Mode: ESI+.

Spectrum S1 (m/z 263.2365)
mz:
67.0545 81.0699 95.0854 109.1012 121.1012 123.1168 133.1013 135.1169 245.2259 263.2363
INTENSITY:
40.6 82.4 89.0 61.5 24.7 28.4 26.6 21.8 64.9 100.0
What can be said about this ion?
The ion is C18H31O+. Likely class: Fatty Acyls. Elutes at 5.3 min.
Peaks:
  67.0545 = C5H7+ (C13H24O lost)
  81.0699 = C6H9+ (C12H22O lost)
  95.0854 = C7H11+ (C11H20O lost)
  109.1012 = C8H13+ (C10H18O lost)
  121.1012 = C9H13+ (C9H18O lost)
  123.1168 = C9H15+ (C9H16O lost)
  133.1013 = C10H13+ (C8H18O lost)
  135.1169 = C10H15+ (C8H16O lost)
  245.2259 = C18H29+ (H2O lost)
  263.2363 = C18H31O+ (precursor)

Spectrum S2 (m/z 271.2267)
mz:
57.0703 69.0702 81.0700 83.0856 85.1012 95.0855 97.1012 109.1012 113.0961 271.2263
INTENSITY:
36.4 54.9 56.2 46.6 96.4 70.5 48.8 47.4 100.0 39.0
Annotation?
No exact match. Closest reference: FA 18:2;O ([M+H]+ 297.2424), shifted by -26.0157 (-C2H2). Formula C16H30O3, [M+H]+. Most simply C2H2 fewer, position undetermined. The scaffold is a hypothesis. Elutes at 5.3 min.
Peaks:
  57.0703 = C4H9+
  69.0702 = C5H9+
  81.0700 = C6H9+ (C10H22O3 lost)
  83.0856 = C6H11+ (C10H20O3 lost)
  85.1012 = C6H13+ (C10H18O3 lost)
  95.0855 = C7H11+ (C9H20O3 lost)
  97.1012 = C7H13+ (C9H18O3 lost)
  109.1012 = C8H13+ (C8H18O3 lost)
  113.0961 = C7H13O+ (C9H18O2 lost)
  271.2263 = C16H31O3+ (precursor)

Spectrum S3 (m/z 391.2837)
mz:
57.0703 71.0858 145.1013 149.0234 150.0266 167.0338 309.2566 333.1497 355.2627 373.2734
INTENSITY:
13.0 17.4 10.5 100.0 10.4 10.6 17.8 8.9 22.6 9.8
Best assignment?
The ion is C24H39O4+. Elutes at 5.6 min.
Peaks:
  57.0703 = C4H9+
  71.0858 = C5H11+
  145.1013 = C11H13+
  149.0234 = C8H5O3+
  167.0338 = C8H7O4+
  309.2566 = C23H33+ (CH6O4 lost)
  355.2627 = C24H35O2+ (2 H2O lost)
  373.2734 = C24H37O3+ (H2O lost)

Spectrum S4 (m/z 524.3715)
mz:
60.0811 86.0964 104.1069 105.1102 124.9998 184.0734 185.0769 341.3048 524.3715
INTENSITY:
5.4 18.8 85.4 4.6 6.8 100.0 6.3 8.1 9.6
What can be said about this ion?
[M+H]+ of LPC 18:0, C26H54NO7P (rule-based lipid annotation). The spectrum gives chain length, not branching or attachment site. Elutes at 5.6 min.
Peaks:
  60.0811 = C3H10N+
  86.0964 = C5H12N+
  104.1069 = C5H14NO+
  124.9998 = C2H6O4P+
  184.0734 = C5H15NO4P+
  341.3048 = C21H41O3+ (C5H14NO4P lost)
  524.3715 = C26H55NO7P+ (precursor)

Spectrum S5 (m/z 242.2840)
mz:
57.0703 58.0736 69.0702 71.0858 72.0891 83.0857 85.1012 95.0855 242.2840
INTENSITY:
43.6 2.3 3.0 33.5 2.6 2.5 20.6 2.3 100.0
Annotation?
The ion is C16H36N+. Likely class: Organonitrogen compounds. Elutes at 5.4 min.
Peaks:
  57.0703 = C4H9+ (C12H27N lost)
  69.0702 = C5H9+ (C11H27N lost)
  71.0858 = C5H11+ (C11H25N lost)
  83.0857 = C6H11+ (C10H25N lost)
  85.1012 = C6H13+ (C10H23N lost)
  242.2840 = C16H36N+ (precursor)

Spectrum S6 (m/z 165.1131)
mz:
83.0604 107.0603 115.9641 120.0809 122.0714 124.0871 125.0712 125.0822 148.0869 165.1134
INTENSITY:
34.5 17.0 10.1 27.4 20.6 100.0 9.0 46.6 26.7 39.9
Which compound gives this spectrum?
The ion is C8H13N4+. Elutes at 5.6 min.
Peaks:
  83.0604 = C4H7N2+ (C4H6N2 lost)
  107.0603 = C6H7N2+ (C2H6N2 lost)
  122.0714 = C6H8N3+ (C2H5N lost)
  124.0871 = C6H10N3+ (C2H3N lost)
  125.0822 = C5H9N4+ (C3H4 lost)
  148.0869 = C8H10N3+ (NH3 lost)
  165.1134 = C8H13N4+ (precursor)

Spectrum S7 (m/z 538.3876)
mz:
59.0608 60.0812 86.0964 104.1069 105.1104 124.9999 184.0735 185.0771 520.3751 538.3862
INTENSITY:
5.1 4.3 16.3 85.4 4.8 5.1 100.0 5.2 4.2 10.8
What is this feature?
[M+H]+ of LPC 19:0, C27H56NO7P (rule-based lipid annotation). Elutes at 5.6 min.
Peaks:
  60.0812 = C3H10N+
  86.0964 = C5H12N+
  104.1069 = C5H14NO+
  124.9999 = C2H6O4P+
  184.0735 = C5H15NO4P+
  520.3751 = C27H55NO6P+ (H2O lost)
  538.3862 = C27H57NO7P+ (precursor)

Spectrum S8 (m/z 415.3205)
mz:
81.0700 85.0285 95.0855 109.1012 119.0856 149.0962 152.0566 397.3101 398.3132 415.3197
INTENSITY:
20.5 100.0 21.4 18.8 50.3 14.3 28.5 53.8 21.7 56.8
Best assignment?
The ion is C27H43O3+. Elutes at 5.3 min.
Peaks:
  81.0700 = C6H9+
  85.0285 = C4H5O2+
  95.0855 = C7H11+
  109.1012 = C8H13+
  119.0856 = C9H11+
  149.0962 = C10H13O+
  397.3101 = C27H41O2+ (H2O lost)
  415.3197 = C27H43O3+ (precursor)

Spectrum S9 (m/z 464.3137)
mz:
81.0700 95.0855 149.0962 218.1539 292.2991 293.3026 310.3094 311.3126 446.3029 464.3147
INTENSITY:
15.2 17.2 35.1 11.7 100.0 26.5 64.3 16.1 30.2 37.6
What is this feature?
Level 3: C23H46NO6P | [M+H]+ | LPE O-18:2 or isomer. The chain is known only by its carbons and double bonds. Elutes at 5.3 min.
Peaks:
  81.0700 = C6H9+
  95.0855 = C7H11+
  292.2991 = C20H38N+ (C3H9O6P lost)
  310.3094 = C20H40NO+ (C3H7O5P lost)
  446.3029 = C23H45NO5P+ (H2O lost)
  464.3147 = C23H47NO6P+ (precursor)

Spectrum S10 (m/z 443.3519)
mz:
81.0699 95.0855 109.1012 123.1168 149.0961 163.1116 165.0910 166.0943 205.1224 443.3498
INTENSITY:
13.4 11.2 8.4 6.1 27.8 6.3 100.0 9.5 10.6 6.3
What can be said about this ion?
The ion is C29H47O3+. Elutes at 5.5 min.
Peaks:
  81.0699 = C6H9+
  95.0855 = C7H11+
  109.1012 = C8H13+
  123.1168 = C9H15+
  149.0961 = C10H13O+
  163.1116 = C11H15O+
  165.0910 = C10H13O2+
  205.1224 = C13H17O2+
  443.3498 = C29H47O3+ (precursor)

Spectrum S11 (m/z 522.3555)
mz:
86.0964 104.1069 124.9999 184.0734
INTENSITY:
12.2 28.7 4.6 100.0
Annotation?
Fragments are those of a lysophosphatidylcholine. Mass fits LPC 18:1, C26H52NO7P, as [M+H]+. Double-bond position and branching are not determined. Elutes at 5.4 min.
Peaks:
  86.0964 = C5H12N+
  104.1069 = C5H14NO+
  124.9999 = C2H6O4P+
  184.0734 = C5H15NO4P+

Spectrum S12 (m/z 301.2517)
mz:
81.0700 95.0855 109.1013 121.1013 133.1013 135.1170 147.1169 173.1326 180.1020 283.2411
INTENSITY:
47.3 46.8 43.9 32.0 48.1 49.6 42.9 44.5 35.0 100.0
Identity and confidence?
The ion is C21H33O+. Elutes at 5.4 min.
Ranked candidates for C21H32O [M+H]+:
  Allylestrenol, C=CCC1(O)CCC2C3CCC4=CCCCC4C3CCC21C 19%
  henicosa-6,9,12,15,18-pentaen-2-one, CCC=CCC=CCC=CCC=CCC=CCCCC(C)=O 10%
  5alpha-Pregn-2-en-20-one, CC(=O)C1CCC2C3CCC4CC=CCC4(C)C3CCC12C 5%
  henicosa-2,4,6,8,10-pentaenal, CCCCCCCCCCC=CC=CC=CC=CC=CC=O 4%
  henicosa-3,6,8,12,15,18-hexaen-10-ol, CCC=CCC=CC=CC(O)CC=CCC=CCC=CCC 3%
  something else 59%
Peaks:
  81.0700 = C6H9+
  95.0855 = C7H11+
  109.1013 = C8H13+ (C13H20O lost)
  121.1013 = C9H13+ (C12H20O lost)
  133.1013 = C10H13+ (C11H20O lost)
  135.1170 = C10H15+ (C11H18O lost)
  147.1169 = C11H15+ (C10H18O lost)
  173.1326 = C13H17+ (C8H16O lost)
  283.2411 = C21H31+ (H2O lost)

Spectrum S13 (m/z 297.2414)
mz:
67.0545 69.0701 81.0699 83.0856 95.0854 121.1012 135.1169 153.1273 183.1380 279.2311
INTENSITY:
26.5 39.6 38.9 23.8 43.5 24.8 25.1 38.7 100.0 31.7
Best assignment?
The ion is C18H33O3+. Elutes at 5.4 min.
Peaks:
  67.0545 = C5H7+
  69.0701 = C5H9+
  81.0699 = C6H9+
  83.0856 = C6H11+
  95.0854 = C7H11+
  121.1012 = C9H13+ (C9H20O3 lost)
  135.1169 = C10H15+ (C8H18O3 lost)
  153.1273 = C10H17O+ (C8H16O2 lost)
  183.1380 = C11H19O2+ (C7H14O lost)
  279.2311 = C18H31O2+ (H2O lost)

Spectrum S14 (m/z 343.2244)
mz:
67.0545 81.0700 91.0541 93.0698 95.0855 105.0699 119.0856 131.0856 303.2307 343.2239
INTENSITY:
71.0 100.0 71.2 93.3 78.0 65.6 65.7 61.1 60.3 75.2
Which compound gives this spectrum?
The ion is C22H31O3+. Elutes at 5.4 min.
Peaks:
  67.0545 = C5H7+
  81.0700 = C6H9+
  91.0541 = C7H7+
  93.0698 = C7H9+
  95.0855 = C7H11+
  105.0699 = C8H9+
  119.0856 = C9H11+
  131.0856 = C10H11+
  343.2239 = C22H31O3+ (precursor)

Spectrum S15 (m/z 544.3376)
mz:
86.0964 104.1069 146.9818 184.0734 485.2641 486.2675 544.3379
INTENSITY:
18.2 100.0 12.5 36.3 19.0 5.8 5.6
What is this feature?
C26H52NO7P, [M+Na]+: LPC 18:1 or an isomer (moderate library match). Double-bond position and branching are not determined. Compound class: lysophosphatidylcholine. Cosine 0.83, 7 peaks. Elutes at 5.3 min.
Peaks:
  86.0964 = C5H12N+
  104.1069 = C5H14NO+
  146.9818 = C2H5NaO4P+
  485.2641 = C23H43NaO7P+ (C3H9N lost)
  544.3379 = C26H52NNaO7P+ (precursor)

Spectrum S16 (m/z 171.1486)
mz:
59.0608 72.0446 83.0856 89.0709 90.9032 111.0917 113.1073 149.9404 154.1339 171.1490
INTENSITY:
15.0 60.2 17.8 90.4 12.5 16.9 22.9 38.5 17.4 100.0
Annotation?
Likely formula C9H18N2O ([M+H]+, ion C9H19N2O+). Elutes at 5.6 min.
Peaks:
  59.0608 = C2H7N2+ (C7H12O lost)
  72.0446 = C3H6NO+ (C6H13N lost)
  83.0856 = C6H11+ (C3H8N2O lost)
  89.0709 = C3H9N2O+ (C6H10 lost)
  111.0917 = C6H11N2+ (C3H8O lost)
  113.1073 = C6H13N2+ (C3H6O lost)
  171.1490 = C9H19N2O+ (precursor)

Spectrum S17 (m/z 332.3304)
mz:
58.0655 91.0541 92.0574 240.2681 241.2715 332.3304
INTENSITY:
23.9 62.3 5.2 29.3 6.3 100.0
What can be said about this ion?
[M]+ of C23H42N: Benzyl-dimethyl-tetradecylammonium, CCCCCCCCCCCCCC[N+](C)(C)Cc1ccccc1, or an isomer much like it. Likely class: Benzene and substituted derivatives. Elutes at 5.3 min.
Ranked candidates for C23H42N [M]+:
  Benzyl-dimethyl-tetradecylammonium, CCCCCCCCCCCCCC[N+](C)(C)Cc1ccccc1 97%
  something else 3%
Peaks:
  58.0655 = C3H8N+
  91.0541 = C7H7+
  240.2681 = C16H34N+ (C7H8 lost)
  332.3304 = C23H42N+ (precursor)

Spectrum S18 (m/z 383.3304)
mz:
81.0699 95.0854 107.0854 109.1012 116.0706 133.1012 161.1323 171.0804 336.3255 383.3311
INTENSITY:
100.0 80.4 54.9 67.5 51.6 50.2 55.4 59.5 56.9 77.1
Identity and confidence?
The ion is C27H43O+. Likely class: Steroids and steroid derivatives. Elutes at 5.3 min.
Peaks:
  81.0699 = C6H9+
  95.0854 = C7H11+
  107.0854 = C8H11+
  109.1012 = C8H13+
  133.1012 = C10H13+
  161.1323 = C12H17+
  171.0804 = C12H11O+
  383.3311 = C27H43O+ (precursor)

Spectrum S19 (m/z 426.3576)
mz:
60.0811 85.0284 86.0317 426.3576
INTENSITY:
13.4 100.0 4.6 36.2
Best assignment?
The ion is C25H48NO4+. Likely class: Fatty Acyls. Elutes at 5.3 min.
Peaks:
  60.0811 = C3H10N+
  85.0284 = C4H5O2+
  426.3576 = C25H48NO4+ (precursor)

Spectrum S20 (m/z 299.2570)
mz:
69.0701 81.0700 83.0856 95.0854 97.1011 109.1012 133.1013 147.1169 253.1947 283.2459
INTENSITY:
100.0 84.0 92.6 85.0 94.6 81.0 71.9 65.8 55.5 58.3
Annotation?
The ion is C18H35O3+. Elutes at 5.4 min.
Peaks:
  69.0701 = C5H9+
  81.0700 = C6H9+
  83.0856 = C6H11+
  95.0854 = C7H11+
  97.1011 = C7H13+
  109.1012 = C8H13+ (C10H22O3 lost)
  133.1013 = C10H13+ (C8H22O3 lost)
  147.1169 = C11H15+ (C7H20O3 lost)

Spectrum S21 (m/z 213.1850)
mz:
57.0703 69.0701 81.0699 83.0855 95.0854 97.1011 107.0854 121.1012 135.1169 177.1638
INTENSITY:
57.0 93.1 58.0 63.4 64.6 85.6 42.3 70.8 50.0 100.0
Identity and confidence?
The ion is C13H25O2+. Elutes at 5.5 min.
Ranked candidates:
  13-Hydroxytridecanoic acid, O=C(O)CCCCCCCCCCCCO as [M+H-H2O]+ 4%
  delta-Tridecalactone, CCCCCCCCC1CCCC(=O)O1 as [M+H]+ 4%
  8-hydroxytridecanoic acid, CCCCCC(O)CCCCCCC(=O)O as [M+H-H2O]+ 3%
  something else 89%
Peaks:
  57.0703 = C4H9+ (C9H16O2 lost)
  69.0701 = C5H9+ (C8H16O2 lost)
  81.0699 = C6H9+ (C7H16O2 lost)
  83.0855 = C6H11+ (C7H14O2 lost)
  95.0854 = C7H11+ (C6H14O2 lost)
  97.1011 = C7H13+ (C6H12O2 lost)
  107.0854 = C8H11+ (C5H14O2 lost)
  135.1169 = C10H15+ (C3H10O2 lost)
  177.1638 = C13H21+ (2 H2O lost)

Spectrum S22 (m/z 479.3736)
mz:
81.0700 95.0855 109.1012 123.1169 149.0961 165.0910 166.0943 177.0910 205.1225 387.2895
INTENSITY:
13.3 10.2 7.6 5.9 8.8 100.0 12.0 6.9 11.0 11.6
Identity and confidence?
Likely formula C29H50O5 ([M+H]+, ion C29H51O5+). Likely class: Prenol lipids. Elutes at 5.5 min.
Ranked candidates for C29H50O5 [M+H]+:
  Cc1c(C)c2c(c(C)c1O)CCC(C)(CCCC(C)CCCC(C)(O)CCC(O)C(C)(C)O)O2 30%
  CCC(O)C(O)CCC(C)(O)CCCC(C)CCCC1(C)CCc2c(C)c(O)c(C)c(C)c2O1 6%
  Cc1c(C)c2c(c(C)c1O)CCC(C)(CCCC(CO)CCCC(CO)CCCC(C)CO)O2 5%
  something else 59%
Peaks:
  81.0700 = C6H9+
  95.0855 = C7H11+
  109.1012 = C8H13+
  123.1169 = C9H15+
  149.0961 = C10H13O+
  165.0910 = C10H13O2+
  177.0910 = C11H13O2+
  205.1225 = C13H17O2+

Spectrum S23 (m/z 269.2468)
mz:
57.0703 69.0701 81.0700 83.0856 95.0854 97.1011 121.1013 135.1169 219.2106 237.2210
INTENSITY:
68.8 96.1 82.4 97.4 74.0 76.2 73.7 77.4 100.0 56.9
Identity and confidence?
The ion is C17H33O2+. Elutes at 5.6 min.
Ranked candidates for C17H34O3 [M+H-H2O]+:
  methyl 7-hydroxyhexadecanoate, CCCCCCCCCC(O)CCCCCC(=O)OC 7%
  methyl 10-hydroxyhexadecanoate, CCCCCCC(O)CCCCCCCCC(=O)OC 7%
  methyl 8-hydroxyhexadecanoate, CCCCCCCCC(O)CCCCCCC(=O)OC 6%
  methyl 6-hydroxyhexadecanoate, CCCCCCCCCCC(O)CCCCC(=O)OC 5%
  methyl 9-hydroxyhexadecanoate, CCCCCCCC(O)CCCCCCCC(=O)OC 3%
  something else 72%
Peaks:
  57.0703 = C4H9+
  69.0701 = C5H9+
  81.0700 = C6H9+ (C11H24O2 lost)
  83.0856 = C6H11+ (C11H22O2 lost)
  95.0854 = C7H11+ (C10H22O2 lost)
  97.1011 = C7H13+ (C10H20O2 lost)
  121.1013 = C9H13+ (C8H20O2 lost)
  135.1169 = C10H15+ (C7H18O2 lost)
  219.2106 = C16H27+ (CH6O2 lost)
  237.2210 = C16H29O+ (CH4O lost)

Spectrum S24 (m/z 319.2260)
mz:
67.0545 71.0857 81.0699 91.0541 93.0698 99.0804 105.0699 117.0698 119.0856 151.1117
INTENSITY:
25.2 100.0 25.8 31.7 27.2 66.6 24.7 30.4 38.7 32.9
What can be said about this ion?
The ion is C20H31O3+. Elutes at 5.3 min.
Peaks:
  67.0545 = C5H7+
  71.0857 = C5H11+
  81.0699 = C6H9+
  91.0541 = C7H7+
  93.0698 = C7H9+
  99.0804 = C6H11O+
  105.0699 = C8H9+
  117.0698 = C9H9+
  119.0856 = C9H11+
  151.1117 = C10H15O+ (C10H16O2 lost)

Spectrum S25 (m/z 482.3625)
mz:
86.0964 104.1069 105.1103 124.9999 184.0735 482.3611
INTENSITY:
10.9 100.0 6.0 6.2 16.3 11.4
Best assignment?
Lipid LPC O-16:0 (C24H52NO6P, [M+H]+), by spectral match. The spectrum gives chain length, not branching or attachment site. Compound class: ether lysophosphatidylcholine. Elutes at 5.3 min.
Peaks:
  86.0964 = C5H12N+
  104.1069 = C5H14NO+
  124.9999 = C2H6O4P+
  184.0735 = C5H15NO4P+
  482.3611 = C24H53NO6P+ (precursor)

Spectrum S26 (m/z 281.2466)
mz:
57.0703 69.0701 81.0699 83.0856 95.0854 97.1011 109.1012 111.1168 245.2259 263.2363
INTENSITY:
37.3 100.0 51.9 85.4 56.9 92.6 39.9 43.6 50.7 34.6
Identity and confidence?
The ion is C18H33O2+. Elutes at 5.3 min.
Peaks:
  57.0703 = C4H9+
  69.0701 = C5H9+
  81.0699 = C6H9+
  83.0856 = C6H11+ (C12H22O2 lost)
  95.0854 = C7H11+ (C11H22O2 lost)
  97.1011 = C7H13+ (C11H20O2 lost)
  109.1012 = C8H13+ (C10H20O2 lost)
  111.1168 = C8H15+ (C10H18O2 lost)
  245.2259 = C18H29+ (2 H2O lost)
  263.2363 = C18H31O+ (H2O lost)

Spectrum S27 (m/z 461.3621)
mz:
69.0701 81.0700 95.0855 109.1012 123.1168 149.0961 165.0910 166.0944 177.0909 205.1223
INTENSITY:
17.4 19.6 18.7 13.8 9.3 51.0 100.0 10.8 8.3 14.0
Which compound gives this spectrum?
The ion is C29H49O4+. Likely class: Prenol lipids. Elutes at 5.3 min.
Peaks:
  69.0701 = C5H9+
  81.0700 = C6H9+
  95.0855 = C7H11+
  109.1012 = C8H13+
  123.1168 = C9H15+
  149.0961 = C10H13O+
  165.0910 = C10H13O2+
  177.0909 = C11H13O2+
  205.1223 = C13H17O2+

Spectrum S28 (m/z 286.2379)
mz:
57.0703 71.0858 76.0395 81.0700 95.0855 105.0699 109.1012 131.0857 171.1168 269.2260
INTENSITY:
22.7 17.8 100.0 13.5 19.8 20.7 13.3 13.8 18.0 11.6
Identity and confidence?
Tentative: Gly-C14:0 (C16H31NO3, [M+H]+), CCCCCCCCCCCCCC(=O)NCC(=O)O, or a close isomer. The spectrum does not place double bonds or branches. Belongs to Organic acids and derivatives > Carboxylic acids and derivatives. Elutes at 5.4 min.
Peaks:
  57.0703 = C4H9+
  71.0858 = C5H11+
  76.0395 = C2H6NO2+
  81.0700 = C6H9+
  95.0855 = C7H11+ (C9H21NO3 lost)
  109.1012 = C8H13+ (C8H19NO3 lost)

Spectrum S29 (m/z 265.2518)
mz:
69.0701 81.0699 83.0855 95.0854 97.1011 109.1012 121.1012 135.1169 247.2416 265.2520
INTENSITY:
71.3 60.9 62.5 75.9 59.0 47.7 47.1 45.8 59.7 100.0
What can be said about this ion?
The ion is C18H33O+. Elutes at 5.5 min.
Peaks:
  69.0701 = C5H9+ (C13H24O lost)
  81.0699 = C6H9+ (C12H24O lost)
  83.0855 = C6H11+ (C12H22O lost)
  95.0854 = C7H11+ (C11H22O lost)
  97.1011 = C7H13+ (C11H20O lost)
  109.1012 = C8H13+ (C10H20O lost)
  121.1012 = C9H13+ (C9H20O lost)
  135.1169 = C10H15+ (C8H18O lost)
  247.2416 = C18H31+ (H2O lost)
  265.2520 = C18H33O+ (precursor)

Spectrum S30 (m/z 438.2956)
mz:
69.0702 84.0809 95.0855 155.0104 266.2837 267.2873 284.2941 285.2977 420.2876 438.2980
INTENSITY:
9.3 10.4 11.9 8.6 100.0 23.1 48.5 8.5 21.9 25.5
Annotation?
[M+H]+ of C21H44NO6P. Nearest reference: LPE O-16:1; the fit is partial. Double-bond position and branching are not determined. Compound class: ether lysophosphatidylethanolamine. Elutes at 5.3 min.
Peaks:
  84.0809 = C5H10N+
  95.0855 = C7H11+
  155.0104 = C3H8O5P+
  266.2837 = C18H36N+ (C3H9O6P lost)
  284.2941 = C18H38NO+ (C3H7O5P lost)
  420.2876 = C21H43NO5P+ (H2O lost)
  438.2980 = C21H45NO6P+ (precursor)

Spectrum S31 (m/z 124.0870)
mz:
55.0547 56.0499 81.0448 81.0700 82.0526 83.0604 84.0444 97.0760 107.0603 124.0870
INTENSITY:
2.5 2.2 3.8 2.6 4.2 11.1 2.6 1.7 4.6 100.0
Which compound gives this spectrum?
The ion is C6H10N3+. Elutes at 5.5 min.
Peaks:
  55.0547 = C4H7+ (C2H3N3 lost)
  56.0499 = C3H6N+ (C3H4N2 lost)
  81.0448 = C4H5N2+ (C2H5N lost)
  83.0604 = C4H7N2+ (C2H3N lost)
  97.0760 = C5H9N2+ (HCN lost)
  107.0603 = C6H7N2+ (NH3 lost)
  124.0870 = C6H10N3+ (precursor)

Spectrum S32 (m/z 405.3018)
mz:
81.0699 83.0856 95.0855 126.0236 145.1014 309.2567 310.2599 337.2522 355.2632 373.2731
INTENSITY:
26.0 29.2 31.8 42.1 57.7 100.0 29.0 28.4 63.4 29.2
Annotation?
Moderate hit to methyl (3alpha)-3-hydroxy-12-oxocholan-24-oate, COC(=O)CCC(C)C1CCC2C3CCC4CC(O)CCC4(C)C3CC(=O)C12C; C25H40O4 as [M+H]+. The formula is firmer than the structure. Class: Steroids and steroid derivatives. Elutes at 5.3 min.
Peaks:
  81.0699 = C6H9+
  95.0855 = C7H11+
  145.1014 = C11H13+
  309.2567 = C23H33+ (C2H8O4 lost)
  337.2522 = C24H33O+ (CH8O3 lost)
  355.2632 = C24H35O2+ (CH6O2 lost)
  373.2731 = C24H37O3+ (CH4O lost)

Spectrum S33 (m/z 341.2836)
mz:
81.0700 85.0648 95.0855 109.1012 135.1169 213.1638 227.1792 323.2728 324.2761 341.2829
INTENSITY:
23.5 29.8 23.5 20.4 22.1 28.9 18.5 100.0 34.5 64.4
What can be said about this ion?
The ion is C24H37O+. Elutes at 5.4 min.
Peaks:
  81.0700 = C6H9+
  85.0648 = C5H9O+
  95.0855 = C7H11+
  109.1012 = C8H13+
  135.1169 = C10H15+
  213.1638 = C16H21+ (C8H16O lost)
  227.1792 = C17H23+ (C7H14O lost)
  323.2728 = C24H35+ (H2O lost)
  341.2829 = C24H37O+ (precursor)

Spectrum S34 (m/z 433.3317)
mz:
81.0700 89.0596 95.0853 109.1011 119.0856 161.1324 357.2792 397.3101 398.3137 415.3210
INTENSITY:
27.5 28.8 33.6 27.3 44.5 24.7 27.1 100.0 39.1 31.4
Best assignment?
The ion is C27H45O4+. Likely class: Steroids and steroid derivatives. Elutes at 5.3 min.
Peaks:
  81.0700 = C6H9+
  95.0853 = C7H11+
  109.1011 = C8H13+
  119.0856 = C9H11+
  161.1324 = C12H17+
  357.2792 = C24H37O2+ (C3H8O2 lost)
  397.3101 = C27H41O2+ (2 H2O lost)
  415.3210 = C27H43O3+ (H2O lost)

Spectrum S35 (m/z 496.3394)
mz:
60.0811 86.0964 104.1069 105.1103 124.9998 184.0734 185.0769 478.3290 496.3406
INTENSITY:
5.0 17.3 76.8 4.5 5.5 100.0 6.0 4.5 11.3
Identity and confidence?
[M+H]+ of LPC 16:0, C24H50NO7P (rule-based lipid annotation). The spectrum gives chain length, not branching or attachment site. Elutes at 5.6 min.
Peaks:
  60.0811 = C3H10N+
  86.0964 = C5H12N+
  104.1069 = C5H14NO+
  124.9998 = C2H6O4P+
  184.0734 = C5H15NO4P+
  478.3290 = C24H49NO6P+ (H2O lost)
  496.3406 = C24H51NO7P+ (precursor)

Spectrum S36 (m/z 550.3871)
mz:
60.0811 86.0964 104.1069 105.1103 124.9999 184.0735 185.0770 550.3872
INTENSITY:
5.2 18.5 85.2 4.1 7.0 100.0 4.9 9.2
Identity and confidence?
Level 3: LPC 20:1 | C28H56NO7P | [M+H]+. Double-bond position and branching are not determined. Elutes at 5.5 min.
Peaks:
  60.0811 = C3H10N+
  86.0964 = C5H12N+
  104.1069 = C5H14NO+
  124.9999 = C2H6O4P+
  184.0735 = C5H15NO4P+
  550.3872 = C28H57NO7P+ (precursor)

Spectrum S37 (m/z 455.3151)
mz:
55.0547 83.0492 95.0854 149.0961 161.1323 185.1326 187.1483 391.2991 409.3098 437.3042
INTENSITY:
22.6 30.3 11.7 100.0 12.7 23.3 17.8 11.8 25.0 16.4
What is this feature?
Level 4: C29H43O4+. Elutes at 5.3 min.
Peaks:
  55.0547 = C4H7+
  83.0492 = C5H7O+
  95.0854 = C7H11+
  149.0961 = C10H13O+
  161.1323 = C12H17+
  185.1326 = C14H17+
  187.1483 = C14H19+
  391.2991 = C28H39O+ (CH2O2 + H2O lost)
  409.3098 = C28H41O2+ (CH2O2 lost)
  437.3042 = C29H41O3+ (H2O lost)

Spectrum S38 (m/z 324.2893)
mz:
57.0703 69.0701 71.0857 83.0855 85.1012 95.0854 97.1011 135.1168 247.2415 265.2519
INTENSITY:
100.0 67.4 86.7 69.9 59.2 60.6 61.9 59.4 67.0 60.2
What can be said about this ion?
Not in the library, but it fragments like FA 18:1 amide offset by +42.0106 = +C2H2O. That gives C20H37NO2 ([M+H]+). Likely change: an acetyl group added. The scaffold is a hypothesis. Elutes at 5.5 min.
Peaks:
  57.0703 = C4H9+
  69.0701 = C5H9+
  71.0857 = C5H11+
  83.0855 = C6H11+
  85.1012 = C6H13+
  95.0854 = C7H11+
  97.1011 = C7H13+
  135.1168 = C10H15+ (C10H23NO2 lost)
  247.2415 = C18H31+ (C2H7NO2 lost)
  265.2519 = C18H33O+ (C2H5NO lost)

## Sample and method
Sample origin: Mus musculus
MS platform: Q-Exactive
Preparation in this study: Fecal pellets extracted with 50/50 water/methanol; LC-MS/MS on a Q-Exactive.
Setting: In chamber
Dose: 8 weeks
Cage: 1
Time: collection 13
Genotype: LDLR knockout
Material: feces
Medium: high-fat diet
Treatment: intermittent hypoxia (IHH)
Latitude and longitude as deposited: 32.84 N, 117.26 W
Extract: 50/50 water/methanol
Title: Mouse Fecal Metabolites
Accession: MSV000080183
